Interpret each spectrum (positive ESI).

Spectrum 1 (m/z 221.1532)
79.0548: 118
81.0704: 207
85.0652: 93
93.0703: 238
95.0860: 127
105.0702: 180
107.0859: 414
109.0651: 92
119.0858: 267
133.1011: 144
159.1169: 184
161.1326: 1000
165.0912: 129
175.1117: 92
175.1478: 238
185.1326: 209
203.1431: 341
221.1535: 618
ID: Ion C14H21O2+, likely [M+H]+ of C14H20O2; structure open. Retention 5.0 min.
Annotated peaks: m/z 79.0548 C6H7+ | m/z 81.0704 C6H9+ | m/z 85.0652 C5H9O+ | m/z 93.0703 C7H9+ | m/z 95.0860 C7H11+ | m/z 105.0702 C8H9+ | m/z 107.0859 C8H11+ | m/z 109.0651 C7H9O+ | m/z 119.0858 C9H11+ | m/z 133.1011 C10H13+ (loss of C4H8O2) | m/z 159.1169 C12H15+ (loss of C2H6O2) | m/z 161.1326 C12H17+ (loss of C2H4O2) | m/z 165.0912 C10H13O2+ (loss of C4H8) | m/z 175.1117 C12H15O+ (loss of C2H6O) | m/z 175.1478 C13H19+ (loss of CH2O2) | m/z 185.1326 C14H17+ (loss of 2 H2O) | m/z 203.1431 C14H19O+ (loss of H2O) | m/z 221.1535 C14H21O2+ (precursor)

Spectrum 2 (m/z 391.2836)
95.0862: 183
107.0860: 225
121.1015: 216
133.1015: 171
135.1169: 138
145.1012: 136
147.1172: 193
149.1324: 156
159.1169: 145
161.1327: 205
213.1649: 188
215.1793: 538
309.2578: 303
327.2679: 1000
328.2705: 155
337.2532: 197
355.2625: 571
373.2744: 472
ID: Formula C24H38O4, ion [M+H]+. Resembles 12-Ketolithocholic acid (CC(CCC(=O)O)C1CCC2C3CCC4CC(O)CCC4(C)C3CC(=O)C12C) but not peak for peak; possibly an isomer. Compound class: Lipids and lipid-like molecules > Steroids and steroid derivatives. Retention 5.1 min.
Annotated peaks: m/z 95.0862 C7H11+ | m/z 107.0860 C8H11+ | m/z 121.1015 C9H13+ | m/z 133.1015 C10H13+ | m/z 135.1169 C10H15+ | m/z 145.1012 C11H13+ | m/z 147.1172 C11H15+ | m/z 149.1324 C11H17+ | m/z 159.1169 C12H15+ | m/z 161.1327 C12H17+ | m/z 213.1649 C16H21+ | m/z 215.1793 C16H23+ | m/z 309.2578 C23H33+ (loss of CH6O4) | m/z 327.2679 C23H35O+ (loss of CH2O2 + H2O) | m/z 337.2532 C24H33O+ (loss of 3 H2O) | m/z 355.2625 C24H35O2+ (loss of 2 H2O) | m/z 373.2744 C24H37O3+ (loss of H2O)

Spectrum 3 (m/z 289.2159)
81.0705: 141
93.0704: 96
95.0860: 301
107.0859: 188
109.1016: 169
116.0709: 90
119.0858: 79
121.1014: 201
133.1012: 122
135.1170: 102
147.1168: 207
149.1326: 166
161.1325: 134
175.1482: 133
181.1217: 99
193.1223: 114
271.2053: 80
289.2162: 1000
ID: Composition C19H29O2+; not identified further. Retention 5.1 min.
Annotated peaks: m/z 81.0705 C6H9+ | m/z 93.0704 C7H9+ | m/z 95.0860 C7H11+ | m/z 107.0859 C8H11+ | m/z 109.1016 C8H13+ | m/z 119.0858 C9H11+ | m/z 121.1014 C9H13+ | m/z 133.1012 C10H13+ | m/z 135.1170 C10H15+ | m/z 147.1168 C11H15+ | m/z 149.1326 C11H17+ | m/z 161.1325 C12H17+ | m/z 175.1482 C13H19+ | m/z 181.1217 C11H17O2+ | m/z 193.1223 C12H17O2+ (loss of C7H12) | m/z 271.2053 C19H27O+ (loss of H2O) | m/z 289.2162 C19H29O2+ (precursor)

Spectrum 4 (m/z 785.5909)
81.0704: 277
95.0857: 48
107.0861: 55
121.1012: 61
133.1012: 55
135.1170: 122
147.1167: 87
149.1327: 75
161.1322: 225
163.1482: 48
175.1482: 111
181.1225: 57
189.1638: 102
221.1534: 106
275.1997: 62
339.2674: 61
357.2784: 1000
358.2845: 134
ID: Composition C48H81O8+; not identified further. Likely class: Steroids and steroid derivatives. Retention 5.1 min.
Chance of each structure for C24H40O4 [2M+H]+: Hyodeoxycholic acid, CC(CCC(=O)O)C1CCC2C3CC(O)C4CC(O)CCC4(C)C3CCC12C, p=30% | ChenoDeoxyCholic acid, CC(CCC(=O)O)C1CCC2C3C(O)CC4CC(O)CCC4(C)C3CCC12C, p=12% | CC(CCC(=O)O)C1CCC2C3CCC4CC(O)CCC4(C)C3C(O)CC12C, p=4% | not listed, p=54%
Annotated peaks: m/z 81.0704 C6H9+ | m/z 95.0857 C7H11+ | m/z 107.0861 C8H11+ | m/z 121.1012 C9H13+ | m/z 133.1012 C10H13+ | m/z 135.1170 C10H15+ | m/z 147.1167 C11H15+ | m/z 149.1327 C11H17+ | m/z 161.1322 C12H17+ | m/z 163.1482 C12H19+ | m/z 175.1482 C13H19+ | m/z 181.1225 C11H17O2+ | m/z 189.1638 C14H21+ | m/z 221.1534 C14H21O2+ | m/z 357.2784 C24H37O2+

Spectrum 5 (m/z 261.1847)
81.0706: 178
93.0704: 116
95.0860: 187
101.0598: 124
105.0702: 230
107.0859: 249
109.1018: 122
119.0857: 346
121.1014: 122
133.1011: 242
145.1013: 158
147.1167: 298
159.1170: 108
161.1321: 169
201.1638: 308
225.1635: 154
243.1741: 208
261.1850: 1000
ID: Composition C17H25O2+; not identified further. Retention 5.1 min.
Annotated peaks: m/z 81.0706 C6H9+ | m/z 93.0704 C7H9+ | m/z 95.0860 C7H11+ | m/z 101.0598 C5H9O2+ | m/z 105.0702 C8H9+ | m/z 107.0859 C8H11+ | m/z 109.1018 C8H13+ | m/z 119.0857 C9H11+ | m/z 121.1014 C9H13+ | m/z 133.1011 C10H13+ | m/z 145.1013 C11H13+ | m/z 147.1167 C11H15+ | m/z 159.1170 C12H15+ | m/z 161.1321 C12H17+ | m/z 201.1638 C15H21+ (loss of C2H4O2) | m/z 225.1635 C17H21+ (loss of 2 H2O) | m/z 243.1741 C17H23O+ (loss of H2O) | m/z 261.1850 C17H25O2+ (precursor)

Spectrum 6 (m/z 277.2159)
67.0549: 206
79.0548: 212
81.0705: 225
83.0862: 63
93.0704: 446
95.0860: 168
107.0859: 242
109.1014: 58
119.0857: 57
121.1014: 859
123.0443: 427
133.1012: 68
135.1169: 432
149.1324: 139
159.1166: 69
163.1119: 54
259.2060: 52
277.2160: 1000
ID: Composition C18H29O2+; not identified further. Retention 5.0 min.
Annotated peaks: m/z 67.0549 C5H7+ | m/z 79.0548 C6H7+ | m/z 81.0705 C6H9+ | m/z 83.0862 C6H11+ | m/z 93.0704 C7H9+ | m/z 95.0860 C7H11+ | m/z 107.0859 C8H11+ | m/z 109.1014 C8H13+ | m/z 119.0857 C9H11+ | m/z 121.1014 C9H13+ | m/z 123.0443 C7H7O2+ | m/z 133.1012 C10H13+ | m/z 135.1169 C10H15+ | m/z 149.1324 C11H17+ | m/z 159.1166 C12H15+ | m/z 163.1119 C11H15O+ | m/z 259.2060 C18H27O+ (loss of H2O) | m/z 277.2160 C18H29O2+ (precursor)

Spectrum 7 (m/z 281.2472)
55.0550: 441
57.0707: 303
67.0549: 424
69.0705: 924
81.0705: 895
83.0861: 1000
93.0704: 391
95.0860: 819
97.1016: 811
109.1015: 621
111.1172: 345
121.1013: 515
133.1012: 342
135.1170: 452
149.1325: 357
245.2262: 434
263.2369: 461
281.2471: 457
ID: Composition C18H33O2+; not identified further. Likely class: Fatty Acyls. Retention 5.2 min.
Annotated peaks: m/z 55.0550 C4H7+ | m/z 57.0707 C4H9+ | m/z 67.0549 C5H7+ | m/z 69.0705 C5H9+ | m/z 81.0705 C6H9+ | m/z 83.0861 C6H11+ | m/z 93.0704 C7H9+ | m/z 95.0860 C7H11+ | m/z 97.1016 C7H13+ | m/z 109.1015 C8H13+ | m/z 111.1172 C8H15+ | m/z 121.1013 C9H13+ | m/z 133.1012 C10H13+ | m/z 135.1170 C10H15+ | m/z 149.1325 C11H17+ | m/z 245.2262 C18H29+ (loss of 2 H2O) | m/z 263.2369 C18H31O+ (loss of H2O) | m/z 281.2471 C18H33O2+ (precursor)

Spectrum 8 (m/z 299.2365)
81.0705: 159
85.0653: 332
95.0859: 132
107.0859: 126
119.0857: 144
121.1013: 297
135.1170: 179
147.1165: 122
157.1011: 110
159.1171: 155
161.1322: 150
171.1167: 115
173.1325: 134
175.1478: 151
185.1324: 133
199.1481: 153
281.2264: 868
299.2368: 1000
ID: Composition C21H31O+; not identified further. Likely class: Steroids and steroid derivatives. Retention 4.9 min.
Chance of each structure: 5beta-pregnan-3,20-dione, CC(=O)C1CCC2C3CCC4CC(=O)CCC4(C)C3CCC12C as [M+H-H2O]+, p=12% | C=CC1CCC2(C)C(=CCC3C4CCC(=O)C4(C)CCC32)C1 as [M+H]+, p=8% | not listed, p=80%
Annotated peaks: m/z 81.0705 C6H9+ | m/z 85.0653 C5H9O+ | m/z 95.0859 C7H11+ | m/z 107.0859 C8H11+ | m/z 119.0857 C9H11+ | m/z 121.1013 C9H13+ | m/z 135.1170 C10H15+ | m/z 147.1165 C11H15+ | m/z 157.1011 C12H13+ | m/z 159.1171 C12H15+ | m/z 161.1322 C12H17+ | m/z 171.1167 C13H15+ | m/z 173.1325 C13H17+ | m/z 175.1478 C13H19+ | m/z 185.1324 C14H17+ | m/z 199.1481 C15H19+ | m/z 281.2264 C21H29+ (loss of H2O) | m/z 299.2368 C21H31O+ (precursor)

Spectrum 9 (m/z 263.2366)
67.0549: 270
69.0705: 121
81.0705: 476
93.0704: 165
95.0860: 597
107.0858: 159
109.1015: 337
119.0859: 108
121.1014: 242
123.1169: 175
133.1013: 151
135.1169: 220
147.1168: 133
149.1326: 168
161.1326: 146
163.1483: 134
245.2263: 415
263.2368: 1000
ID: Composition C18H31O+; not identified further. Co-elutes with scan 7, which gives this ion as a fragment: possibly formed in the source. Retention 5.2 min.
Annotated peaks: m/z 67.0549 C5H7+ | m/z 69.0705 C5H9+ | m/z 81.0705 C6H9+ | m/z 93.0704 C7H9+ | m/z 95.0860 C7H11+ | m/z 107.0858 C8H11+ | m/z 109.1015 C8H13+ | m/z 119.0859 C9H11+ | m/z 121.1014 C9H13+ | m/z 123.1169 C9H15+ | m/z 133.1013 C10H13+ | m/z 135.1169 C10H15+ | m/z 147.1168 C11H15+ | m/z 149.1326 C11H17+ | m/z 161.1326 C12H17+ | m/z 163.1483 C12H19+ | m/z 245.2263 C18H29+ (loss of H2O) | m/z 263.2368 C18H31O+ (precursor)

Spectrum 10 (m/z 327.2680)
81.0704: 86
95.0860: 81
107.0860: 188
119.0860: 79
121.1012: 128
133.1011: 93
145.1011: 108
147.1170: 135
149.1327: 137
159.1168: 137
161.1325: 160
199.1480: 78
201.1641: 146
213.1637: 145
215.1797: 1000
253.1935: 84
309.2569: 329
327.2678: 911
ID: Composition C23H35O+; not identified further. Retention 5.2 min.
Chance of each structure for C23H34O [M+H]+: C=C1C=CCC23CCC4C(CCC5CC(O)CCC54C)C2CCC13, p=7% | C#CC(C)C1CCC2C3CC=C4CC(O)CCC4(C)C3CCC12C, p=6% | CC1CC(O)CC2CCC3=C4CCC5CCCCC5C4=CCC3C12, p=3% | not listed, p=84%
Annotated peaks: m/z 81.0704 C6H9+ | m/z 95.0860 C7H11+ | m/z 107.0860 C8H11+ | m/z 119.0860 C9H11+ | m/z 121.1012 C9H13+ | m/z 133.1011 C10H13+ | m/z 145.1011 C11H13+ | m/z 147.1170 C11H15+ | m/z 149.1327 C11H17+ | m/z 159.1168 C12H15+ | m/z 161.1325 C12H17+ | m/z 199.1480 C15H19+ | m/z 201.1641 C15H21+ | m/z 213.1637 C16H21+ | m/z 215.1797 C16H23+ | m/z 327.2678 C23H35O+ (precursor)

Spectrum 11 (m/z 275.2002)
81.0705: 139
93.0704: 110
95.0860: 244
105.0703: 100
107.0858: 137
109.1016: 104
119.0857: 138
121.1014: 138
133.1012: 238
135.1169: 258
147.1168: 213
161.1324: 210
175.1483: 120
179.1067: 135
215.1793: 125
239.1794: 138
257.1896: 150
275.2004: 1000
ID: Composition C18H27O2+; not identified further. Retention 5.1 min.
Annotated peaks: m/z 81.0705 C6H9+ | m/z 93.0704 C7H9+ | m/z 95.0860 C7H11+ | m/z 105.0703 C8H9+ | m/z 107.0858 C8H11+ | m/z 109.1016 C8H13+ | m/z 119.0857 C9H11+ | m/z 121.1014 C9H13+ | m/z 133.1012 C10H13+ | m/z 135.1169 C10H15+ | m/z 147.1168 C11H15+ | m/z 161.1324 C12H17+ | m/z 175.1483 C13H19+ | m/z 179.1067 C11H15O2+ (loss of C7H12) | m/z 215.1793 C16H23+ (loss of C2H4O2) | m/z 239.1794 C18H23+ (loss of 2 H2O) | m/z 257.1896 C18H25O+ (loss of H2O) | m/z 275.2004 C18H27O2+ (precursor)

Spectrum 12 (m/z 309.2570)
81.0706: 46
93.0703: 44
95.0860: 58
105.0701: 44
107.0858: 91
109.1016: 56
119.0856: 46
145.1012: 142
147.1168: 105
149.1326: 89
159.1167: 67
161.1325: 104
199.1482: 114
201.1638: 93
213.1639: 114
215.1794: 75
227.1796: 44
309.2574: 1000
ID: Composition C23H33+; not identified further. This ion alone may not settle the call. Retention 5.2 min.
Annotated peaks: m/z 81.0706 C6H9+ | m/z 93.0703 C7H9+ | m/z 95.0860 C7H11+ | m/z 105.0701 C8H9+ | m/z 107.0858 C8H11+ | m/z 109.1016 C8H13+ | m/z 119.0856 C9H11+ | m/z 145.1012 C11H13+ | m/z 147.1168 C11H15+ | m/z 149.1326 C11H17+ | m/z 159.1167 C12H15+ | m/z 161.1325 C12H17+ | m/z 199.1482 C15H19+ | m/z 201.1638 C15H21+ | m/z 213.1639 C16H21+ (loss of C7H12) | m/z 215.1794 C16H23+ (loss of C7H10) | m/z 227.1796 C17H23+ (loss of C6H10) | m/z 309.2574 C23H33+ (precursor)

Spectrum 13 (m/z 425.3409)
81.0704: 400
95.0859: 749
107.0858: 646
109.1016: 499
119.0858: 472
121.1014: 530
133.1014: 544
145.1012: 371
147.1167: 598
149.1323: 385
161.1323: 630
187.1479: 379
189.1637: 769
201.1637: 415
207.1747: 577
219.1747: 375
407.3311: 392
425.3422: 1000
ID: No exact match. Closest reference: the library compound, CC(=CCCC(C)C1CCC2(C)C3=CCC4C(C)(C)C(=O)CCC4(C)C3CCC12C)C(=O)O ([M+H]+ 455.3520), shifted by -30.0106 (-CH2O). Likely C29H44O2, observed as [M+H]+. The link is tentative. Retention 5.0 min.
Annotated peaks: m/z 81.0704 C6H9+ | m/z 95.0859 C7H11+ | m/z 107.0858 C8H11+ | m/z 109.1016 C8H13+ | m/z 119.0858 C9H11+ | m/z 121.1014 C9H13+ | m/z 133.1014 C10H13+ | m/z 145.1012 C11H13+ | m/z 147.1167 C11H15+ | m/z 149.1323 C11H17+ | m/z 161.1323 C12H17+ | m/z 187.1479 C14H19+ | m/z 189.1637 C14H21+ | m/z 201.1637 C15H21+ | m/z 207.1747 C14H23O+ | m/z 219.1747 C15H23O+ | m/z 407.3311 C29H43O+ (loss of H2O) | m/z 425.3422 C29H45O2+ (precursor)

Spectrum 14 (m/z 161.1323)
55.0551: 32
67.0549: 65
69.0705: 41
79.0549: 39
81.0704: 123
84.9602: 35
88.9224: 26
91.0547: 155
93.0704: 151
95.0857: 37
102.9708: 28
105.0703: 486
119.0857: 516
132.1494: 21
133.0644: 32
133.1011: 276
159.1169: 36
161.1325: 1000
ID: Composition C12H17+; not identified further. Retention 5.0 min.
Annotated peaks: m/z 55.0551 C4H7+ | m/z 67.0549 C5H7+ (loss of C7H10) | m/z 69.0705 C5H9+ (loss of C7H8) | m/z 79.0549 C6H7+ (loss of C6H10) | m/z 81.0704 C6H9+ (loss of C6H8) | m/z 91.0547 C7H7+ (loss of C5H10) | m/z 93.0704 C7H9+ (loss of C5H8) | m/z 95.0857 C7H11+ (loss of C5H6) | m/z 105.0703 C8H9+ (loss of C4H8) | m/z 119.0857 C9H11+ (loss of C3H6) | m/z 133.1011 C10H13+ (loss of C2H4) | m/z 161.1325 C12H17+ (precursor)

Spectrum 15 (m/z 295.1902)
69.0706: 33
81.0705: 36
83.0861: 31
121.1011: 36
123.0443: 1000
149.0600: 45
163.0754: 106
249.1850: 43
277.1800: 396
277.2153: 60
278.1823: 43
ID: Ion C17H27O4+, likely [M+H]+ of C17H26O4; structure open. Retention 5.1 min.
Chance of each structure for C17H26O4 [M+H]+: O=C(O)CCCCCCCCCCc1cc(O)cc(O)c1 (in silico), p=20% | 11-(3,4-dihydroxyphenyl)undecanoic acid, O=C(O)CCCCCCCCCCc1ccc(O)c(O)c1, p=4% | not listed, p=76%
Annotated peaks: m/z 123.0443 C7H7O2+ | m/z 149.0600 C9H9O2+ | m/z 163.0754 C10H11O2+ | m/z 249.1850 C16H25O2+ (loss of CH2O2) | m/z 277.1800 C17H25O3+ (loss of H2O)

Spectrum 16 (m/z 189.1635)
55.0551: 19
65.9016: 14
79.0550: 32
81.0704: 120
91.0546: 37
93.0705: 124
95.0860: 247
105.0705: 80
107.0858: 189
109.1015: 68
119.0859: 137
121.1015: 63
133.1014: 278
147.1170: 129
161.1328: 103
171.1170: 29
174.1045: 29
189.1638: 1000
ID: Composition C14H21+; not identified further. Retention 5.1 min.
Annotated peaks: m/z 55.0551 C4H7+ | m/z 79.0550 C6H7+ | m/z 81.0704 C6H9+ | m/z 91.0546 C7H7+ (loss of C7H14) | m/z 93.0705 C7H9+ (loss of C7H12) | m/z 95.0860 C7H11+ (loss of C7H10) | m/z 105.0705 C8H9+ (loss of C6H12) | m/z 107.0858 C8H11+ (loss of C6H10) | m/z 109.1015 C8H13+ (loss of C6H8) | m/z 119.0859 C9H11+ (loss of C5H10) | m/z 121.1015 C9H13+ (loss of C5H8) | m/z 133.1014 C10H13+ (loss of C4H8) | m/z 147.1170 C11H15+ (loss of C3H6) | m/z 161.1328 C12H17+ (loss of C2H4) | m/z 189.1638 C14H21+ (precursor)

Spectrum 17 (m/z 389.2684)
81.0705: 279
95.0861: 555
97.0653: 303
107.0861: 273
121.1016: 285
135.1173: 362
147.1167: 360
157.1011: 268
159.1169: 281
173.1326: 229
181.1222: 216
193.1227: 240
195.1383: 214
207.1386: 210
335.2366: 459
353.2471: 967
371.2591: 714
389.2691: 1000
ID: Composition C24H37O4+; not identified further. Likely class: Steroids and steroid derivatives. Retention 5.2 min.
Chance of each structure: CC(CCC(=O)O)C1CCC2C3C(=O)C(O)C4CC(O)CCC4(C)C3CCC12C as [M+H-H2O]+, p=30% | 9(11),(5beta)-Cholenic acid-3alpha-ol-12-one, CC(CCC(=O)O)C1CCC2C3CCC4CC(O)CCC4(C)C3=CC(=O)C12C as [M+H]+, p=7% | 3beta-Hydroxy-11-oxo-5beta-chol-8-en-24-oic Acid, CC(CCC(=O)O)C1CCC2C3=C(C(=O)CC21C)C1(C)CCC(O)CC1CC3 as [M+H]+, p=5% | 3,6-Diketocholanic acid, CC(CCC(=O)O)C1CCC2C3CC(=O)C4CC(=O)CCC4(C)C3CCC12C as [M+H]+, p=4% | not listed, p=54%
Annotated peaks: m/z 81.0705 C6H9+ | m/z 95.0861 C7H11+ | m/z 97.0653 C6H9O+ | m/z 107.0861 C8H11+ | m/z 121.1016 C9H13+ | m/z 135.1173 C10H15+ | m/z 147.1167 C11H15+ | m/z 157.1011 C12H13+ | m/z 159.1169 C12H15+ | m/z 173.1326 C13H17+ | m/z 181.1222 C11H17O2+ | m/z 193.1227 C12H17O2+ | m/z 195.1383 C12H19O2+ | m/z 207.1386 C13H19O2+ | m/z 335.2366 C24H31O+ (loss of 3 H2O) | m/z 353.2471 C24H33O2+ (loss of 2 H2O) | m/z 371.2591 C24H35O3+ (loss of H2O) | m/z 389.2691 C24H37O4+ (precursor)

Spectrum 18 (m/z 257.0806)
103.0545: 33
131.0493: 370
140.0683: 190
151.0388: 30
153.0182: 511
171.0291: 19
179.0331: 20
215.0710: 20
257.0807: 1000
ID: C15H12O4, seen as [M+H]+. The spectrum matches Pinocembrin, O=C1CC(c2ccccc2)Oc2cc(O)cc(O)c21 (MSI level 2). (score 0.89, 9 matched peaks). Retention 5.0 min.
Annotated peaks: m/z 103.0545 C8H7+ | m/z 131.0493 C9H7O+ | m/z 151.0388 C8H7O3+ | m/z 153.0182 C7H5O4+ | m/z 215.0710 C13H11O3+ (loss of C2H2O) | m/z 257.0807 C15H13O4+ (precursor)

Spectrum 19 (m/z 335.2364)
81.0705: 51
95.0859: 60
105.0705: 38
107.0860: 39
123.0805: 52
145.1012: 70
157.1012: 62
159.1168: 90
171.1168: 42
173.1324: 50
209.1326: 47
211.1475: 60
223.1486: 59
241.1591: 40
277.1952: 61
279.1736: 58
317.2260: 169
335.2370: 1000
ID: Composition C24H31O+; not identified further. Possibly formed in the source. Retention 4.9 min.
Annotated peaks: m/z 81.0705 C6H9+ | m/z 95.0859 C7H11+ | m/z 105.0705 C8H9+ | m/z 107.0860 C8H11+ | m/z 123.0805 C8H11O+ | m/z 145.1012 C11H13+ | m/z 157.1012 C12H13+ | m/z 159.1168 C12H15+ | m/z 171.1168 C13H15+ | m/z 173.1324 C13H17+ | m/z 209.1326 C16H17+ | m/z 211.1475 C16H19+ | m/z 223.1486 C17H19+ | m/z 241.1591 C17H21O+ (loss of C7H10) | m/z 277.1952 C21H25+ (loss of C3H6O) | m/z 317.2260 C24H29+ (loss of H2O) | m/z 335.2370 C24H31O+ (precursor)

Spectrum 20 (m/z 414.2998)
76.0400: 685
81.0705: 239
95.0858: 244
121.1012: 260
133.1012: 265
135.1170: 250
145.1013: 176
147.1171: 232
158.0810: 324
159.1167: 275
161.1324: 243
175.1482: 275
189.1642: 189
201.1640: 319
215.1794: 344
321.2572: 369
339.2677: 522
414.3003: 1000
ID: Level 2: Glycoursodeoxycholic acid | C26H43NO5 | [M+H-2H2O]+ | CC(CCC(=O)NCC(=O)O)C1CCC2C3C(O)CC4CC(O)CCC4(C)C3CCC12C. Belongs to Lipids and lipid-like molecules > Steroids and steroid derivatives. Retention 5.1 min.
Annotated peaks: m/z 76.0400 C2H6NO2+ | m/z 81.0705 C6H9+ | m/z 95.0858 C7H11+ | m/z 121.1012 C9H13+ | m/z 133.1012 C10H13+ | m/z 135.1170 C10H15+ | m/z 145.1013 C11H13+ | m/z 147.1171 C11H15+ | m/z 158.0810 C7H12NO3+ (*C(C)CCC(=O)NCC(=O)O) | m/z 159.1167 C12H15+ | m/z 161.1324 C12H17+ | m/z 175.1482 C13H19+ | m/z 189.1642 C14H21+ | m/z 201.1640 C15H21+ | m/z 215.1794 C16H23+ | m/z 321.2572 C24H33+ (loss of C2H7NO3) | m/z 339.2677 C24H35O+ (loss of C2H5NO2) | m/z 414.3003 C26H40NO3+ (precursor)

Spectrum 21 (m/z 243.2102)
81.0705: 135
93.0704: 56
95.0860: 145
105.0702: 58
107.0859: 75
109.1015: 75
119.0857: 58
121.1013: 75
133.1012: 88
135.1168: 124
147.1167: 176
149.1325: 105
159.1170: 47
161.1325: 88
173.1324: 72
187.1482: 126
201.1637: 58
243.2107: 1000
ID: Composition C18H27+; not identified further. Retention 5.1 min.
Annotated peaks: m/z 81.0705 C6H9+ | m/z 93.0704 C7H9+ | m/z 95.0860 C7H11+ | m/z 105.0702 C8H9+ | m/z 107.0859 C8H11+ | m/z 109.1015 C8H13+ | m/z 119.0857 C9H11+ | m/z 121.1013 C9H13+ | m/z 133.1012 C10H13+ | m/z 135.1168 C10H15+ | m/z 147.1167 C11H15+ (loss of C7H12) | m/z 149.1325 C11H17+ (loss of C7H10) | m/z 159.1170 C12H15+ (loss of C6H12) | m/z 161.1325 C12H17+ (loss of C6H10) | m/z 173.1324 C13H17+ (loss of C5H10) | m/z 187.1482 C14H19+ (loss of C4H8) | m/z 201.1637 C15H21+ (loss of C3H6) | m/z 243.2107 C18H27+ (precursor)

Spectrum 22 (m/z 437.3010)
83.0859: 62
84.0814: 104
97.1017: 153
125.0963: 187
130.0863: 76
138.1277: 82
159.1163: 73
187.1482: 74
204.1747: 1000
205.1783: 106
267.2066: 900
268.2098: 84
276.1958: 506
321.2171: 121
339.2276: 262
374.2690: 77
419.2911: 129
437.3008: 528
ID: Best ion formula, uncertain: C24H41N2O5+. Retention 4.9 min.
Annotated peaks: m/z 83.0859 C6H11+ | m/z 84.0814 C5H10N+ | m/z 97.1017 C7H13+ | m/z 125.0963 C8H13O+ | m/z 130.0863 C6H12NO2+ | m/z 138.1277 C9H16N+ | m/z 159.1163 C12H15+ | m/z 187.1482 C14H19+ | m/z 204.1747 C14H22N+ | m/z 267.2066 C15H27N2O2+ | m/z 276.1958 C17H26NO2+ | m/z 321.2171 C18H29N2O3+ | m/z 339.2276 C18H31N2O4+ (loss of C6H10O) | m/z 374.2690 C23H36NO3+ (loss of CH5NO2) | m/z 419.2911 C24H39N2O4+ (loss of H2O) | m/z 437.3008 C24H41N2O5+ (precursor)

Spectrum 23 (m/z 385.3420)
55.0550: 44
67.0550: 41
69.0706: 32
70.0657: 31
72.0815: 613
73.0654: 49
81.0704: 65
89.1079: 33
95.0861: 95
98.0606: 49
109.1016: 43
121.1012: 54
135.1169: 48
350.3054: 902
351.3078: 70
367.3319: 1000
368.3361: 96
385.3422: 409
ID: Ion C22H45N2O3+, likely [M+H]+ of C22H44N2O3; structure open. Retention 4.9 min.
Annotated peaks: m/z 55.0550 C4H7+ | m/z 67.0550 C5H7+ | m/z 72.0815 C4H10N+ | m/z 73.0654 C4H9O+ | m/z 81.0704 C6H9+ | m/z 95.0861 C7H11+ | m/z 98.0606 C5H8NO+ | m/z 109.1016 C8H13+ | m/z 121.1012 C9H13+ | m/z 135.1169 C10H15+ | m/z 350.3054 C22H40NO2+ (loss of H2O + NH3) | m/z 367.3319 C22H43N2O2+ (loss of H2O) | m/z 385.3422 C22H45N2O3+ (precursor)

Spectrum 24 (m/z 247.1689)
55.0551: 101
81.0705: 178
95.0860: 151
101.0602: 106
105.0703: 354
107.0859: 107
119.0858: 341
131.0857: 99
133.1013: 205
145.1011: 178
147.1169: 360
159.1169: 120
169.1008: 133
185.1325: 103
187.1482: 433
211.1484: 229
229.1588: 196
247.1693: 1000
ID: Composition C16H23O2+; not identified further. Retention 5.1 min.
Annotated peaks: m/z 55.0551 C4H7+ | m/z 81.0705 C6H9+ | m/z 95.0860 C7H11+ | m/z 101.0602 C5H9O2+ | m/z 105.0703 C8H9+ | m/z 107.0859 C8H11+ | m/z 119.0858 C9H11+ | m/z 131.0857 C10H11+ | m/z 133.1013 C10H13+ | m/z 145.1011 C11H13+ | m/z 147.1169 C11H15+ | m/z 159.1169 C12H15+ (loss of C4H8O2) | m/z 169.1008 C13H13+ (loss of C3H10O2) | m/z 185.1325 C14H17+ (loss of C2H6O2) | m/z 187.1482 C14H19+ (loss of C2H4O2) | m/z 211.1484 C16H19+ (loss of 2 H2O) | m/z 229.1588 C16H21O+ (loss of H2O) | m/z 247.1693 C16H23O2+ (precursor)

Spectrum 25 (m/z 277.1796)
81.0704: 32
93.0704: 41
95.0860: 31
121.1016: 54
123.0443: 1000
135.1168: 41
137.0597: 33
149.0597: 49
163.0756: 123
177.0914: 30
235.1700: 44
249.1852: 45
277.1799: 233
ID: Composition C17H25O3+; not identified further. Retention 5.1 min.
Annotated peaks: m/z 93.0704 C7H9+ | m/z 121.1016 C9H13+ | m/z 123.0443 C7H7O2+ | m/z 135.1168 C10H15+ | m/z 149.0597 C9H9O2+ | m/z 163.0756 C10H11O2+ | m/z 235.1700 C15H23O2+ (loss of C2H2O) | m/z 249.1852 C16H25O2+ (loss of CO) | m/z 277.1799 C17H25O3+ (precursor)

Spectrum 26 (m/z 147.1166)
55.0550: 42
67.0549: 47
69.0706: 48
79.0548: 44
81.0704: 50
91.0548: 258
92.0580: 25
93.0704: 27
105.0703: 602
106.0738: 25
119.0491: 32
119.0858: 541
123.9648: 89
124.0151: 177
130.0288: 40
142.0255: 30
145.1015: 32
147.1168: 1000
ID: Composition C11H15+; not identified further. Retention 5.2 min.
Annotated peaks: m/z 55.0550 C4H7+ (loss of C7H8) | m/z 67.0549 C5H7+ (loss of C6H8) | m/z 69.0706 C5H9+ (loss of C6H6) | m/z 79.0548 C6H7+ (loss of C5H8) | m/z 81.0704 C6H9+ (loss of C5H6) | m/z 91.0548 C7H7+ (loss of C4H8) | m/z 93.0704 C7H9+ (loss of C4H6) | m/z 105.0703 C8H9+ (loss of C3H6) | m/z 119.0858 C9H11+ (loss of C2H4) | m/z 147.1168 C11H15+ (precursor)

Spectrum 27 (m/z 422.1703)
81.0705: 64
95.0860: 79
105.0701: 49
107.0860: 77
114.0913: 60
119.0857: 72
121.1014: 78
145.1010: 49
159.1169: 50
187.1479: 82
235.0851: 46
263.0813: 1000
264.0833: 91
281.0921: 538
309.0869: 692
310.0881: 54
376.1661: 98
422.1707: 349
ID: Ion C23H24N3O5+, likely [M+H]+ of C23H23N3O5; structure open. Retention 5.2 min.
Annotated peaks: m/z 81.0705 C6H9+ | m/z 95.0860 C7H11+ | m/z 105.0701 C8H9+ | m/z 107.0860 C8H11+ | m/z 114.0913 C6H12NO+ | m/z 119.0857 C9H11+ | m/z 121.1014 C9H13+ | m/z 145.1010 C11H13+ | m/z 159.1169 C12H15+ | m/z 187.1479 C14H19+ | m/z 263.0813 C16H11N2O2+ | m/z 281.0921 C16H13N2O3+ | m/z 309.0869 C17H13N2O4+ | m/z 376.1661 C22H22N3O3+ (loss of CH2O2) | m/z 422.1707 C23H24N3O5+ (precursor)

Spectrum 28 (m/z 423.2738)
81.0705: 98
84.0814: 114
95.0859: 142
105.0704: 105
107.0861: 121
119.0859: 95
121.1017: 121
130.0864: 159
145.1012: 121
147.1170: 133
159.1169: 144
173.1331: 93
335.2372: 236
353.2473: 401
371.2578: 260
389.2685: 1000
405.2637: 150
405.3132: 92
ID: Precursor ion composition C24H39O6+; no structure assigned. Retention 4.9 min.
Annotated peaks: m/z 81.0705 C6H9+ | m/z 95.0859 C7H11+ | m/z 105.0704 C8H9+ | m/z 107.0861 C8H11+ | m/z 119.0859 C9H11+ | m/z 121.1017 C9H13+ | m/z 145.1012 C11H13+ | m/z 147.1170 C11H15+ | m/z 159.1169 C12H15+ | m/z 173.1331 C13H17+ | m/z 405.2637 C24H37O5+ (loss of H2O)

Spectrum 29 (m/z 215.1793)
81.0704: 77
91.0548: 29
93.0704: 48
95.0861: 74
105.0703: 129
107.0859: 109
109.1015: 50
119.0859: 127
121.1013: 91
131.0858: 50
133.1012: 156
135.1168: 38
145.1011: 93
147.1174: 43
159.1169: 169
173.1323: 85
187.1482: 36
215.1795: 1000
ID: Composition C16H23+; not identified further. Possibly formed in the source. Retention 5.1 min.
Annotated peaks: m/z 81.0704 C6H9+ | m/z 91.0548 C7H7+ | m/z 93.0704 C7H9+ | m/z 95.0861 C7H11+ | m/z 105.0703 C8H9+ | m/z 107.0859 C8H11+ | m/z 109.1015 C8H13+ | m/z 119.0859 C9H11+ (loss of C7H12) | m/z 121.1013 C9H13+ (loss of C7H10) | m/z 131.0858 C10H11+ (loss of C6H12) | m/z 133.1012 C10H13+ (loss of C6H10) | m/z 135.1168 C10H15+ (loss of C6H8) | m/z 145.1011 C11H13+ (loss of C5H10) | m/z 147.1174 C11H15+ (loss of C5H8) | m/z 159.1169 C12H15+ (loss of C4H8) | m/z 173.1323 C13H17+ (loss of C3H6) | m/z 187.1482 C14H19+ (loss of C2H4) | m/z 215.1795 C16H23+ (precursor)

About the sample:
Sample origin: Rattus norvegicus
Mass spectrometer: Q Exactive
Preparation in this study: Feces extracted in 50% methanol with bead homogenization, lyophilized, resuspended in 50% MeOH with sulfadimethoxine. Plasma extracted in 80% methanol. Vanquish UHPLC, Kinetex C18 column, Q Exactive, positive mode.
Sample: time: time point 1; latitude and longitude as deposited: 42.06 N, 87.67 W; strain: Sprague Dawley; treatment: control diet; method: C18 reverse phase, positive mode, Q Exactive; extract: methanol-water methanol-water (1:1); material: feces
Data set: ONR Primary - Stool and Plasma
Accession: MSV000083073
